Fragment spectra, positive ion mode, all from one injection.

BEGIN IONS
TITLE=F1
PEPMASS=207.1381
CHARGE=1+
207.1383 21 precursor
189.1276 9 C13H17O+ (H2O lost)
165.1278 4
165.1138 5
161.1328 6 C12H17+ (CH2O2 lost)
151.0755 3
149.0963 36 C10H13O+ (C3H6O lost)
147.1170 14 C11H15+ (C2H4O2 lost)
147.0805 5 C10H11O+ (C3H8O lost)
133.1013 11 C10H13+ (C3H6O2 lost)
131.0856 5 C10H11+ (C3H8O2 lost)
123.0805 3
121.1012 6 C9H13+ (C4H6O2 lost)
119.0856 8 C9H11+ (C4H8O2 lost)
109.0649 4
107.0856 6 C8H11+
105.0700 7 C8H9+
99.0442 100 C5H7O2+
95.0856 6 C7H11+
93.0700 3
END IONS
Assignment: Ion formula C13H19O2+; adduct and structure open. RT 9.4 min.

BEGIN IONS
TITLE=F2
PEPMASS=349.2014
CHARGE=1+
349.2014 100 precursor
332.1931 52
331.1909 94 C20H27O4+ (H2O lost)
313.1802 49 C20H25O3+ (2 H2O lost)
303.1960 62 C19H27O3+ (CH2O2 lost)
289.1805 44 C18H25O3+ (C2H4O2 lost)
285.1855 61 C19H25O2+ (CH2O2 + H2O lost)
271.1695 52 C18H23O2+ (C2H6O3 lost)
257.1541 57 C17H21O2+ (C3H8O3 lost)
171.1169 49 C13H15+
159.1172 47 C12H15+
157.1014 44 C12H13+
145.1014 54
133.1014 48 C10H13+
121.1014 46 C9H13+
119.0857 59 C9H11+
109.1013 50 C8H13+
109.0649 43 C7H9O+
107.0856 77 C8H11+
95.0856 60 C7H11+
93.0700 49 C7H9+
81.0701 51 C6H9+
END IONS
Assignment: Likely formula C20H28O5 ([M+H]+, ion C20H29O5+). RT 9.4 min.

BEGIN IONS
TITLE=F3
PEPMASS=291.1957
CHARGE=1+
291.1967 91 precursor
273.1859 100 C18H25O2+ (H2O lost)
273.1498 33
233.1539 40 C15H21O2+ (C3H6O lost)
231.1382 41 C15H19O2+ (C3H8O lost)
187.1482 34 C14H19+
173.1327 81 C13H17+
171.1171 47 C13H15+
159.1170 37 C12H15+
157.1013 45 C12H13+
147.1169 56 C11H15+
145.1013 48
133.1013 66 C10H13+
131.0858 34 C10H11+
121.1014 46 C9H13+
119.0857 56 C9H11+
109.1013 43 C8H13+
107.0855 45 C8H11+
105.0701 43 C8H9+
95.0856 43 C7H11+
93.0700 42 C7H9+
81.0701 38 C6H9+
END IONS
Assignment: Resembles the [M+H]+ spectrum of parthenolide (C=C1C(=O)OC2C1CCC(C)=CCCC1(C)OC21, m/z 249.1485); the precursor differs by +C3H6. Formula C18H26O3, [M+H]+. The link is tentative. RT 9.4 min.

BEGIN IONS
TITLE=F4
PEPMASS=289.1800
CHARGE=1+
289.1804 100 precursor
271.1698 54 C18H23O2+ (H2O lost)
243.1750 24 C17H23O+ (CH2O2 lost)
229.1585 26 C16H21O+ (C2H4O2 lost)
229.1222 18
215.1072 17
211.1483 17 C16H19+ (C2H6O3 lost)
187.1120 22
185.1322 20 C14H17+
173.0964 18 C12H13O+
171.1170 27 C13H15+
161.0964 19 C11H13O+
159.1170 24 C12H15+
145.1013 24
133.1012 23 C10H13+
121.1013 18 C9H13+
119.0856 26 C9H11+
109.1013 19 C8H13+
109.0649 20
107.0856 21 C8H11+
95.0856 22 C7H11+
81.0701 20 C6H9+
END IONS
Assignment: Level 3: related to the [M+H]+ ion of 3,8,12,16-tetramethyl-7,18-dioxatricyclo[13.3.0.06,8]octadeca-2,11,15-trien-17-one, CC1=CCCC2(C)OC2CCC(C)=CC2OC(=O)C(C)=C2CC1, with -C2H4 (-28.0313 Da). So [M+H]+ of C18H24O3. The scaffold is a hypothesis. RT 9.5 min.

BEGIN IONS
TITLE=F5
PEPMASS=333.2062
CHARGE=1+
333.2071 100 precursor
315.1967 70 C20H27O3+ (H2O lost)
297.1861 29 C20H25O2+ (2 H2O lost)
287.2017 33 C19H27O2+ (CH2O2 lost)
185.1325 25 C14H17+
171.1170 33 C13H15+
159.1170 25 C12H15+
157.1013 26 C12H13+
149.0962 26 C10H13O+
145.1013 27
135.0806 25 C9H11O+
133.1012 27 C10H13+
121.1013 32 C9H13+
119.0856 28 C9H11+
109.1012 25 C8H13+
109.0649 24 C7H9O+
107.0856 38 C8H11+
105.0700 23 C8H9+
98.9843 25
95.0856 31 C7H11+
93.0700 24 C7H9+
81.0701 28 C6H9+
END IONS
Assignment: Ion formula C20H29O4+; adduct and structure open. RT 9.5 min.

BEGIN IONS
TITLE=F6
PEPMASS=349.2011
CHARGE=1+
349.2007 45 precursor
331.1905 37 C20H27O4+ (H2O lost)
285.1849 20 C19H25O2+ (CH2O2 + H2O lost)
271.1695 24 C18H23O2+ (C2H6O3 lost)
161.0962 21 C11H13O+
159.1168 23 C12H15+
157.1015 21 C12H13+
147.1169 21 C11H15+
145.1013 24
133.1013 31 C10H13+
125.0961 58 C8H13O+
123.0805 21 C8H11O+
121.1012 27 C9H13+
119.0856 26 C9H11+
109.1014 24 C8H13+
109.0649 24 C7H9O+
107.0856 100 C8H11+
105.0700 26 C8H9+
95.0856 31 C7H11+
93.0699 27 C7H9+
83.0857 24 C6H11+
81.0701 29 C6H9+
END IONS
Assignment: Ion formula C20H29O5+; adduct and structure open. RT 9.5 min.

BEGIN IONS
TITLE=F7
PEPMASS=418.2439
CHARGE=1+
401.2169 22 C20H33O8+ (NH3 lost)
329.1594 9 C16H25O7+ (C4H11NO lost)
311.1490 3
255.1590 6 C14H23O4+
201.1120 100 C10H17O4+
183.1015 28 C10H15O3+
147.0651 29 C6H11O4+
129.0545 61 C6H9O3+
111.0440 58 C6H7O2+
101.0597 25 C5H9O2+
83.0492 6 C5H7O+
END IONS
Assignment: Ion formula C20H36NO8+; adduct and structure open. RT 9.6 min.

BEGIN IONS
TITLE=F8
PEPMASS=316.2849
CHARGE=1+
299.2584 4
298.3109 4
298.2745 3 C18H36NO2+ (H2O lost)
263.2372 7
245.2269 8
147.1168 4
133.1013 4
123.1168 5 C9H15+
121.1013 4
119.0856 3
111.1170 4
109.1013 7 C8H13+
107.0855 4 C8H11+
106.0863 100 C4H12NO2+
102.0914 3
97.1013 8 C7H13+
95.0856 11 C7H11+
88.0758 43 C4H10NO+
85.1013 12 C6H13+
84.0809 9
83.0857 8
81.0701 9 C6H9+
END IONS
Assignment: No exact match. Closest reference: Thr-C14:0, CCCCCCCCCCCCCC(=O)NC(C(=O)O)C(C)O ([M+H]+ 330.2639), shifted by -13.9793 (+H2 -O). Formula C18H37NO3, [M+H]+. The formula is firmer than the structure. RT 9.6 min.

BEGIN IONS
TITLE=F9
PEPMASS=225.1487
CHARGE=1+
225.1479 20 precursor
207.1381 100 C13H19O2+ (H2O lost)
189.1275 16 C13H17O+ (2 H2O lost)
165.1275 22 C11H17O+ (C2H4O2 lost)
163.1119 12 C11H15O+ (C2H6O2 lost)
161.1326 5 C12H17+ (CH2O2 + H2O lost)
151.1119 5 C10H15O+ (C3H6O2 lost)
149.0963 15 C10H13O+ (C3H8O2 lost)
147.1169 24 C11H15+ (C2H6O3 lost)
137.0961 14 C9H13O+ (C4H8O2 lost)
125.0962 17 C8H13O+
123.1168 7 C9H15+
123.0805 29 C8H11O+
121.1012 16 C9H13+
119.0856 15 C9H11+
109.1012 14 C8H13+
109.0649 11 C7H9O+
107.0856 25 C8H11+
105.0700 7 C8H9+
99.0441 15 C5H7O2+
95.0856 9 C7H11+
81.0701 10 C6H9+
END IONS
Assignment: Likely formula C13H20O3 ([M+H]+, ion C13H21O3+). RT 9.6 min.

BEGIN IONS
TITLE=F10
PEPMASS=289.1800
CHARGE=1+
289.1801 85 precursor
271.1692 37 C18H23O2+ (H2O lost)
243.1751 12 C17H23O+ (CH2O2 lost)
229.1587 20 C16H21O+ (C2H4O2 lost)
189.1275 30 C13H17O+
187.1482 14 C14H19+
187.1118 13 C13H15O+
185.1326 15 C14H17+
173.0963 14 C12H13O+
171.1170 100 C13H15+
161.0963 36 C11H13O+
159.1170 15 C12H15+
157.1014 14 C12H13+
145.1013 28
143.0856 13 C11H11+
133.1012 15 C10H13+
119.0856 18 C9H11+
109.1014 12 C8H13+
107.0856 15 C8H11+
105.0700 13 C8H9+
95.0857 12 C7H11+
81.0701 15 C6H9+
END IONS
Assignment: Ion formula C18H25O3+; adduct and structure open. RT 9.6 min.

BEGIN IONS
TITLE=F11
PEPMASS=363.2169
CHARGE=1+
363.2170 86 precursor
345.2064 57 C21H29O4+ (H2O lost)
310.2455 47
278.2197 52
171.1171 42 C13H15+
159.1172 63 C12H15+
157.1014 44 C12H13+
147.1168 49 C11H15+
145.1014 53
133.1012 57 C10H13+
131.0857 44 C10H11+
123.0806 47 C8H11O+
121.1013 68 C9H13+
119.0857 69 C9H11+
111.0443 38 C6H7O2+
109.1013 51 C8H13+
107.0856 73 C8H11+
105.0700 50 C8H9+
101.0598 40 C5H9O2+
95.0856 100 C7H11+
93.0701 60 C7H9+
81.0701 74 C6H9+
END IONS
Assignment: Likely formula C21H30O5 ([M+H]+, ion C21H31O5+). RT 9.7 min.

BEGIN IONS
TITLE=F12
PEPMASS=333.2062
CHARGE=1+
333.2060 100 precursor
315.1960 72 C20H27O3+ (H2O lost)
297.1853 33 C20H25O2+ (2 H2O lost)
287.2008 27 C19H27O2+ (CH2O2 lost)
269.1903 22 C19H25O+ (CH2O2 + H2O lost)
185.1328 22 C14H17+
173.1327 24 C13H17+
171.1170 28 C13H15+
159.1171 23 C12H15+
157.1015 25 C12H13+
145.1014 26
135.0805 22 C9H11O+
133.1013 31 C10H13+
121.1013 30 C9H13+
119.0856 39 C9H11+
109.1012 31 C8H13+
109.0650 22
107.0856 35 C8H11+
105.0700 24 C8H9+
95.0856 35 C7H11+
93.0700 28 C7H9+
81.0701 31 C6H9+
END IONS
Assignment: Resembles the [M+H-H2O]+ spectrum of 12,15-dihydroxy-7-methyl-8-oxabicyclo[11.3.0]hexadeca-2,10-dien-9-one (CC1CCCC=CC2CC(O)CC2C(O)C=CC(=O)O1, m/z 263.1642); the precursor differs by +C4H6O. That gives C20H29O4+. The formula is firmer than the structure. RT 9.7 min.

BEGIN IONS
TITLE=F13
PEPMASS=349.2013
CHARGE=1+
349.2000 49 precursor
331.3189 39
331.1908 41 C20H27O4+ (H2O lost)
303.1956 50 C19H27O3+ (CH2O2 lost)
285.1856 33 C19H25O2+ (CH2O2 + H2O lost)
233.1539 82 C15H21O2+
191.1432 100 C13H19O+
151.1118 28 C10H15O+
149.0963 45 C10H13O+
147.1172 29 C11H15+
145.1012 35
135.0805 40 C9H11O+
133.1012 37 C10H13+
123.0805 28 C8H11O+
121.1012 32 C9H13+
119.0857 37 C9H11+
109.1013 29 C8H13+
109.0649 28 C7H9O+
107.0856 61 C8H11+
95.0856 38 C7H11+
93.0700 30 C7H9+
81.0702 30 C6H9+
END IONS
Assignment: Ion formula C20H29O5+; adduct and structure open. RT 9.7 min.

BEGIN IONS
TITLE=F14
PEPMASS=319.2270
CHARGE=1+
319.2267 93 precursor
301.2165 100 C20H29O2+ (H2O lost)
301.1800 71
273.1850 39 C18H25O2+ (C2H6O lost)
259.1695 36 C17H23O2+ (C3H8O lost)
185.1324 33 C14H17+
173.1326 35 C13H17+
171.1171 35 C13H15+
159.1171 41 C12H15+
151.1118 50 C10H15O+
147.1169 32 C11H15+
145.1012 42
133.1013 47 C10H13+
123.1168 33 C9H15+
121.1012 70 C9H13+
119.0856 43 C9H11+
109.1012 56 C8H13+
107.0855 47 C8H11+
105.0700 33 C8H9+
95.0856 53 C7H11+
93.0700 32 C7H9+
81.0701 46 C6H9+
END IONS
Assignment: Ion formula C20H31O3+; adduct and structure open. RT 9.7 min.

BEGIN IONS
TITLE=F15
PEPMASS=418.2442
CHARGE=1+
401.2185 31 C20H33O8+ (NH3 lost)
398.1134 3
383.2246 4
329.1598 11 C16H25O7+ (C4H11NO lost)
311.1480 4
255.1593 5 C14H23O4+
201.1123 100 C10H17O4+
183.1018 25 C10H15O3+
147.0653 28 C6H11O4+
133.1011 3
129.0547 54 C6H9O3+
119.0855 3
111.0442 45 C6H7O2+
101.0599 19 C5H9O2+
93.0701 3
83.0494 6 C5H7O+
END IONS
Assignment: Ion formula C20H36NO8+; adduct and structure open. RT 9.7 min.

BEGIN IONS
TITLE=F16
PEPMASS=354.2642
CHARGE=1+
337.2379 62 C20H33O4+ (NH3 lost)
337.2006 25
319.2272 69 C20H31O3+ (H2O + NH3 lost)
319.1902 26
305.1754 22
301.2159 100 C20H29O2+ (2 H2O + NH3 lost)
291.1959 18 C18H27O3+ (C2H9NO lost)
277.2165 20 C18H29O2+ (C2H7NO2 lost)
273.1852 18 C18H25O2+ (C2H11NO2 lost)
259.2058 24 C18H27O+ (C2H9NO3 lost)
237.1852 23 C15H25O2+
208.1698 27 C13H22NO+
177.1639 49 C13H21+
159.1171 17 C12H15+
133.1012 23 C10H13+
121.1013 22 C9H13+
119.0856 23 C9H11+
109.1012 21 C8H13+
107.0856 26 C8H11+
95.0856 24 C7H11+
93.0699 22 C7H9+
81.0702 21 C6H9+
END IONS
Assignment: Ion formula C20H36NO4+; adduct and structure open. RT 9.7 min.

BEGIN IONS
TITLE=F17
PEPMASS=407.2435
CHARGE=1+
357.2067 90 C22H29O4+ (CH6O2 lost)
339.1958 11 C22H27O3+ (CH8O3 lost)
329.2115 34 C21H29O3+ (C2H6O3 lost)
311.2011 13 C21H27O2+ (C2H8O4 lost)
301.1802 100 C19H25O3+
287.1283 35
241.1227 12
231.1020 33 C14H15O3+
175.1121 13 C12H15O+
159.1173 12 C12H15+
157.1016 12 C12H13+
145.1015 12
133.1013 13 C10H13+
121.1013 13 C9H13+
119.0857 14 C9H11+
109.1013 12 C8H13+
109.0650 12 C7H9O+
107.0856 16 C8H11+
105.0700 12 C8H9+
95.0856 17 C7H11+
93.0700 17 C7H9+
81.0701 15 C6H9+
END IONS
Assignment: Likely formula C23H34O6 ([M+H]+, ion C23H35O6+). RT 9.8 min.

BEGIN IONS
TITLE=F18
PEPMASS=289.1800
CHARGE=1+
289.1801 100 precursor
271.1696 57 C18H23O2+ (H2O lost)
257.1176 21
243.1747 28 C17H23O+ (CH2O2 lost)
229.1587 22 C16H21O+ (C2H4O2 lost)
205.0864 21 C12H13O3+ (C6H12 lost)
189.1277 39 C13H17O+
187.1120 23 C13H15O+
183.1173 19 C14H15+
173.0963 34 C12H13O+
171.1171 34 C13H15+
169.1014 20 C13H13+
161.1327 21 C12H17+
159.1171 24 C12H15+
145.1012 29
133.1013 22 C10H13+
121.1013 22 C9H13+
119.0858 23 C9H11+
109.1014 32 C8H13+
107.0853 24 C8H11+
95.0857 25 C7H11+
81.0702 20 C6H9+
END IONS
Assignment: Ion formula C18H25O3+; adduct and structure open. RT 9.8 min.

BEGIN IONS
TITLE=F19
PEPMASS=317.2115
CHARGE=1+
317.2116 100 precursor
299.2011 45
271.2057 17
257.1916 17
243.1382 20 C16H19O2+ (C4H10O lost)
197.1327 16 C15H17+
171.1168 16 C13H15+
161.0962 16 C11H13O+
159.1170 19 C12H15+
157.1013 23 C12H13+
149.0964 20 C10H13O+
145.1012 24
133.1014 26 C10H13+
123.0804 16 C8H11O+
121.1013 26 C9H13+
119.0857 24 C9H11+
109.1013 25 C8H13+
107.0855 25 C8H11+
105.0700 19 C8H9+
95.0856 29 C7H11+
93.0700 21 C7H9+
81.0701 21 C6H9+
END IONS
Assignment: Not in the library, but it fragments like 11-Ketotestosterone (CC12CCC(=O)C=C1CCC1C2C(=O)CC2(C)C(O)CCC12) offset by +14.0157 = +CH2. So [M+H]+ of C20H28O3. Treat the relationship as a lead only. RT 9.9 min.

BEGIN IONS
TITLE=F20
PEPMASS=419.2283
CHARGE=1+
402.2278 70
384.2178 28
340.2282 5
278.1476 6
260.0922 5
191.1797 14 C14H23+
185.0811 44 C9H13O4+
157.0134 19 C6H5O5+
145.1011 5
139.0027 8
137.1326 10 C10H17+
135.1169 5 C10H15+
133.1013 5 C10H13+
129.0183 100 C5H5O4+
121.1013 9 C9H13+
119.0857 6 C9H11+
115.0755 30 C6H11O2+
109.1013 9 C8H13+
107.0857 8 C8H11+
95.0856 11 C7H11+
93.0700 6 C7H9+
81.0701 9 C6H9+
END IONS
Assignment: Likely formula C20H34O9 ([M+H]+, ion C20H35O9+). RT 10.0 min.
Ranked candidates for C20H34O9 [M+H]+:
- CCCCOC(=O)COC(=O)CC(O)(CC(=O)OCCCC)C(=O)OCCCC, p=0.09
- CCCCOC(=O)COC(=O)C(O)(CC(=O)OCCCC)CC(=O)OCCCC, p=0.07
- other, p=0.84

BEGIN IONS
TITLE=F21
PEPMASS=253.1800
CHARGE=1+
253.1806 19 precursor
235.1132 5
221.1535 5 C14H21O2+ (CH4O lost)
197.1173 100 C11H17O3+ (C4H8 lost)
179.1068 19 C11H15O2+ (C4H10O lost)
175.1477 4
161.1327 4
151.1122 6 C10H15O+
147.1170 5 C11H15+
141.0547 43 C7H9O3+
137.0966 5 C9H13O+
133.1013 5 C10H13+
123.0441 9 C7H7O2+
121.1014 5 C9H13+
119.0857 5 C9H11+
109.1014 6 C8H13+
107.0857 6 C8H11+
97.0285 8 C5H5O2+
95.0856 8 C7H11+
95.0492 5 C6H7O+
93.0699 4
81.0701 4 C6H9+
END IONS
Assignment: Likely formula C15H24O3 ([M+H]+, ion C15H25O3+). RT 10.0 min.

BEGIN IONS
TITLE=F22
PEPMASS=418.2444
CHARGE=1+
401.2195 28
369.1919 18 C19H29O7+ (CH7NO lost)
329.1599 12 C16H25O7+ (C4H11NO lost)
309.1708 11 C17H25O5+
277.1437 56
263.1268 12
249.1486 32
217.1228 22 C14H17O2+
203.1071 10 C13H15O2+
201.1123 100 C10H17O4+
189.1277 14 C13H17O+
183.1020 27 C10H15O3+
147.0654 33 C6H11O4+
133.1013 10 C10H13+
129.0547 57 C6H9O3+
119.0857 12 C9H11+
111.0441 46 C6H7O2+
109.1012 10 C8H13+
107.0855 12 C8H11+
101.0599 20 C5H9O2+
95.0858 11 C7H11+
93.0701 10 C7H9+
END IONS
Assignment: Ion formula C20H36NO8+; adduct and structure open. RT 10.1 min.

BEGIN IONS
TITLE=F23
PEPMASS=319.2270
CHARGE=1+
319.2278 78 precursor
301.2157 100 C20H29O2+ (H2O lost)
289.2162 19
283.2063 22 C20H27O+ (2 H2O lost)
245.1542 28 C16H21O2+ (C4H10O lost)
219.1383 21 C14H19O2+
217.1589 41 C15H21O+
189.1277 19 C13H17O+
173.1327 32 C13H17+
171.1170 21 C13H15+
159.1170 23 C12H15+
157.1014 19 C12H13+
145.1013 27
133.1013 25 C10H13+
121.1013 39 C9H13+
119.0857 30 C9H11+
109.1013 34 C8H13+
107.0856 32 C8H11+
105.0701 20 C8H9+
95.0857 42 C7H11+
93.0701 26 C7H9+
81.0701 36 C6H9+
END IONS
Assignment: Level 3: related to the [M+H-H2O]+ ion of 12,15-dihydroxy-7-methyl-8-oxabicyclo[11.3.0]hexadeca-2,10-dien-9-one, CC1CCCC=CC2CC(O)CC2C(O)C=CC(=O)O1, with +C4H8 (+56.0626 Da). That gives C20H31O3+. The scaffold is a hypothesis. RT 10.1 min.

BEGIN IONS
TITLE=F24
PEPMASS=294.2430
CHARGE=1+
277.2388 22
277.2162 26 C18H29O2+ (NH3 lost)
170.1177 25 C9H16NO2+
161.1327 6 C12H17+
151.1116 15 C10H15O+
151.0968 82
147.1170 6 C11H15+
135.0806 6 C9H11O+
133.1010 7 C10H13+
133.0860 31
125.0961 6 C8H13O+
121.1013 5 C9H13+
109.1013 8 C8H13+
107.0856 13 C8H11+
107.0704 5
95.0856 7 C7H11+
95.0492 8 C6H7O+
93.0700 10 C7H9+
89.0598 100
85.1013 18 C6H13+
81.0701 9 C6H9+
79.0545 6 C6H7+
END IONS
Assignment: Ion formula C18H32NO2+; adduct and structure open. RT 10.1 min.

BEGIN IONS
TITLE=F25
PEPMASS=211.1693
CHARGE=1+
211.1693 91 precursor
165.1638 31 C12H21+ (CH2O2 lost)
155.1066 4 C9H15O2+ (C4H8 lost)
141.0910 29 C8H13O2+ (C5H10 lost)
140.0831 5
137.0961 11 C9H13O+ (C4H10O lost)
127.0754 11 C7H11O2+ (C6H12 lost)
125.0597 5 C7H9O2+ (C6H14 lost)
123.1168 28 C9H15+ (C4H8O2 lost)
123.0804 64 C8H11O+ (C5H12O lost)
113.0597 7 C6H9O2+ (C7H14 lost)
111.1168 5 C8H15+
109.1012 62 C8H13+
109.0649 9 C7H9O+
99.0804 6 C6H11O+
97.1012 24 C7H13+
95.0855 100 C7H11+
95.0492 5 C6H7O+
85.1013 12 C6H13+
83.0857 18 C6H11+
83.0493 7 C5H7O+
81.0701 16 C6H9+
END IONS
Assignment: Likely formula C13H22O2 ([M+H]+, ion C13H23O2+). RT 10.2 min.

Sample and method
Source given for the study: environmental samples
Mass spectrometer: Q Exactive
Study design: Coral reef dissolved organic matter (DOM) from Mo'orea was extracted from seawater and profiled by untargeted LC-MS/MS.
Material: seawater DOM (PPL extract)
Setting: coral reef, Mo'orea
Method: Q Exactive LC-MS/MS, PPL extract
Study: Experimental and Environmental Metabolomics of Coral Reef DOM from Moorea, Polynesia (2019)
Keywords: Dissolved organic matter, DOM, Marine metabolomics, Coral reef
